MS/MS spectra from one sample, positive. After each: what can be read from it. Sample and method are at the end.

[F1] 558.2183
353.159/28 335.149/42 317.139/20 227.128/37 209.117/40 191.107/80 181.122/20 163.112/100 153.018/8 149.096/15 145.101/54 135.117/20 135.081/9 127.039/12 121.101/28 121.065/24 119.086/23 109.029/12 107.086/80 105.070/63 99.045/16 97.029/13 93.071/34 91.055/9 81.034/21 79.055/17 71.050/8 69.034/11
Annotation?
C25H36NO13+; most likely C25H32O13 as [M+NH4]+. No structure assigned. Energy setting: 27.5.
Assigned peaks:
  m/z 335.149 C18H23O6+
  m/z 317.139 C18H21O5+
  m/z 227.128 C12H19O4+
  m/z 209.117 C12H17O3+
  m/z 191.107 C12H15O2+
  m/z 181.122 C11H17O2+
  m/z 163.112 C11H15O+
  m/z 153.018 C7H5O4+
  m/z 149.096 C10H13O+
  m/z 145.101 C11H13+
  m/z 135.117 C10H15+
  m/z 135.081 C9H11O+
  m/z 127.039 C6H7O3+
  m/z 121.101 C9H13+
  m/z 121.065 C8H9O+
  m/z 119.086 C9H11+
  m/z 109.029 C6H5O2+
  m/z 107.086 C8H11+
  m/z 105.070 C8H9+
  m/z 99.045 C5H7O2+
  m/z 97.029 C5H5O2+
  m/z 93.071 C7H9+
  m/z 91.055 C7H7+
  m/z 81.034 C5H5O+
  m/z 79.055 C6H7+
  m/z 71.050 C4H7O+
  m/z 69.034 C4H5O+

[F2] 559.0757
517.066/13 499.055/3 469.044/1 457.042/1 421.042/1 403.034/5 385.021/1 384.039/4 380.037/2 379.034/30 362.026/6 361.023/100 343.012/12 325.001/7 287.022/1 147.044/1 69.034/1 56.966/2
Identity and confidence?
No confident match or formula. Energy setting: 27.5.

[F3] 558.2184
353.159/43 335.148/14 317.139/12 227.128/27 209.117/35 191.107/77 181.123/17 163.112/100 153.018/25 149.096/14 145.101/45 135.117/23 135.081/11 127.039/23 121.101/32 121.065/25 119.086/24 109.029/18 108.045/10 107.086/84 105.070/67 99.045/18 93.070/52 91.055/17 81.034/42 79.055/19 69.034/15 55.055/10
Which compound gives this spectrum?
The ion is C25H36NO13+. Energy setting: 27.5.
Assigned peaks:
  m/z 353.159 C18H25O7+
  m/z 317.139 C18H21O5+
  m/z 227.128 C12H19O4+
  m/z 209.117 C12H17O3+
  m/z 191.107 C12H15O2+
  m/z 181.123 C11H17O2+
  m/z 163.112 C11H15O+
  m/z 153.018 C7H5O4+
  m/z 149.096 C10H13O+
  m/z 145.101 C11H13+
  m/z 135.117 C10H15+
  m/z 135.081 C9H11O+
  m/z 127.039 C6H7O3+
  m/z 121.101 C9H13+
  m/z 121.065 C8H9O+
  m/z 119.086 C9H11+
  m/z 109.029 C6H5O2+
  m/z 107.086 C8H11+
  m/z 105.070 C8H9+
  m/z 99.045 C5H7O2+
  m/z 93.070 C7H9+
  m/z 91.055 C7H7+
  m/z 81.034 C5H5O+
  m/z 79.055 C6H7+
  m/z 69.034 C4H5O+
  m/z 55.055 C4H7+

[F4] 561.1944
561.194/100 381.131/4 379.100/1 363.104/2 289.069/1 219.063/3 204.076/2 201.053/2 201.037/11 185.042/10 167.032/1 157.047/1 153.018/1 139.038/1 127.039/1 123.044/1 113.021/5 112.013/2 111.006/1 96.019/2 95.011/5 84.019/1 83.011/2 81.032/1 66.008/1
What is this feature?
C26H34NaO12+; most likely C26H34O12 as [M+Na]+. No structure assigned. Energy setting: 27.5.
Assigned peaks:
  m/z 561.194 precursor
  m/z 381.131 C20H22NaO6+
  m/z 379.100 C16H20NaO9+
  m/z 363.104 C16H20NaO8+
  m/z 289.069 C13H14NaO6+
  m/z 219.063 C10H12NaO4+
  m/z 204.076 C10H13NaO3+•
  m/z 201.053 C10H10NaO3+
  m/z 201.037 C6H10NaO6+
  m/z 185.042 C6H10NaO5+
  m/z 167.032 C6H8NaO4+
  m/z 157.047 C5H10NaO4+
  m/z 153.018 C7H5O4+
  m/z 127.039 C6H7O3+
  m/z 123.044 C7H7O2+
  m/z 113.021 C3H6NaO3+
  m/z 111.006 C3H4NaO3+
  m/z 95.011 C3H4NaO2+
  m/z 83.011 C2H4NaO2+
  m/z 81.032 C3H6NaO+

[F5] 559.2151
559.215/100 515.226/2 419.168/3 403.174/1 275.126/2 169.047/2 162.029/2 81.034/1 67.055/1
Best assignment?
C27H36NaO11+; most likely C27H36O11 as [M+Na]+. No structure assigned. Energy setting: 27.5.
Assigned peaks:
  m/z 559.215 precursor
  m/z 515.226 C26H36NaO9+
  m/z 419.168 C20H28NaO8+
  m/z 403.174 C20H28NaO7+
  m/z 275.126 C14H20NaO4+
  m/z 169.047 C6H10NaO4+
  m/z 162.029 C7H7NaO3+•
  m/z 81.034 C5H5O+
  m/z 67.055 C5H7+
Ranked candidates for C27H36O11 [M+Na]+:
  CC1CCOC(O)C=CC=CC(=O)OC2CC3OC4C5OC5(C)C(O)CC4(COC(=O)C1O)C2(C)C31CO1: 0.32
  CC(C=CC1(O)C2(C)COC1(C)CC(O)C2)=CC(=O)OCC1OC(Oc2ccc(O)cc2)C(O)C(O)C1O (in silico): 0.03
  none of these: 0.65

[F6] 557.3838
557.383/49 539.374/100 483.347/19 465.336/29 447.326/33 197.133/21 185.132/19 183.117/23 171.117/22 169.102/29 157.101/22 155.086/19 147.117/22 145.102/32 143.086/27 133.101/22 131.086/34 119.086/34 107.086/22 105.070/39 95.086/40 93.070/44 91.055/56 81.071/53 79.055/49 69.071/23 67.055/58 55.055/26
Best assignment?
The ion is C34H53O6+. Energy setting: 27.5.
Assigned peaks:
  m/z 557.383 precursor
  m/z 539.374 C34H51O5+
  m/z 483.347 C31H47O4+
  m/z 465.336 C31H45O3+
  m/z 447.326 C31H43O2+
  m/z 197.133 C15H17+
  m/z 185.132 C14H17+
  m/z 183.117 C14H15+
  m/z 171.117 C13H15+
  m/z 169.102 C13H13+
  m/z 157.101 C12H13+
  m/z 155.086 C12H11+
  m/z 147.117 C11H15+
  m/z 145.102 C11H13+
  m/z 143.086 C11H11+
  m/z 133.101 C10H13+
  m/z 131.086 C10H11+
  m/z 119.086 C9H11+
  m/z 107.086 C8H11+
  m/z 105.070 C8H9+
  m/z 95.086 C7H11+
  m/z 93.070 C7H9+
  m/z 91.055 C7H7+
  m/z 81.071 C6H9+
  m/z 79.055 C6H7+
  m/z 69.071 C5H9+
  m/z 67.055 C5H7+
  m/z 55.055 C4H7+

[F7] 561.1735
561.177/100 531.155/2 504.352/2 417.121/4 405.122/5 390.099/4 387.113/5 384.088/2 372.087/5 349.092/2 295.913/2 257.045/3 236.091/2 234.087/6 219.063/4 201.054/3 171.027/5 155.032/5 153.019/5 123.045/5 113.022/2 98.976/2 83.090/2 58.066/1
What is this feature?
Unassigned. Energy setting: 27.5.

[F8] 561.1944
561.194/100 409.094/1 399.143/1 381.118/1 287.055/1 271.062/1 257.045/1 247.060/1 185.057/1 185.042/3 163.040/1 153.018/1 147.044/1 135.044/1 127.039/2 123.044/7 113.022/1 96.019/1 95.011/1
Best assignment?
C26H34NaO12+; most likely C26H34O12 as [M+Na]+. No structure assigned. Energy setting: 27.5.
Assigned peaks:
  m/z 561.194 precursor
  m/z 399.143 C20H24NaO7+
  m/z 381.118 C18H21O9+
  m/z 287.055 C15H11O6+
  m/z 257.045 C14H9O5+
  m/z 247.060 C13H11O5+
  m/z 185.057 C10H10NaO2+
  m/z 185.042 C6H10NaO5+
  m/z 163.040 C9H7O3+
  m/z 153.018 C7H5O4+
  m/z 147.044 C9H7O2+
  m/z 135.044 C8H7O2+
  m/z 127.039 C6H7O3+
  m/z 123.044 C7H7O2+
  m/z 113.022 C3H6NaO3+
  m/z 95.011 C3H4NaO2+
Ranked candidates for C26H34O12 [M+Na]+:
  Olivil 4'-O-glucoside, COc1cc(C2OCC(O)(Cc3ccc(OC4OC(CO)C(O)C(O)C4O)c(OC)c3)C2CO)ccc1O: 0.16
  Citrusin A, COc1cc(C=CCO)ccc1OC(CO)C(O)c1ccc(OC2OC(CO)C(O)C(O)C2O)c(OC)c1: 0.07
  olivil 4-O-glucopyranoside, COc1cc(CC2(O)COC(c3ccc(OC4OC(CO)C(O)C(O)C4O)c(OC)c3)C2CO)ccc1O: 0.05
  none of these: 0.72

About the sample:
Source given for the study: Persicaria chinensis
Acquired on: Q Exactive
Project: Reference metabolome of Persicaria chinensis, several tissues, redundant spectra removed
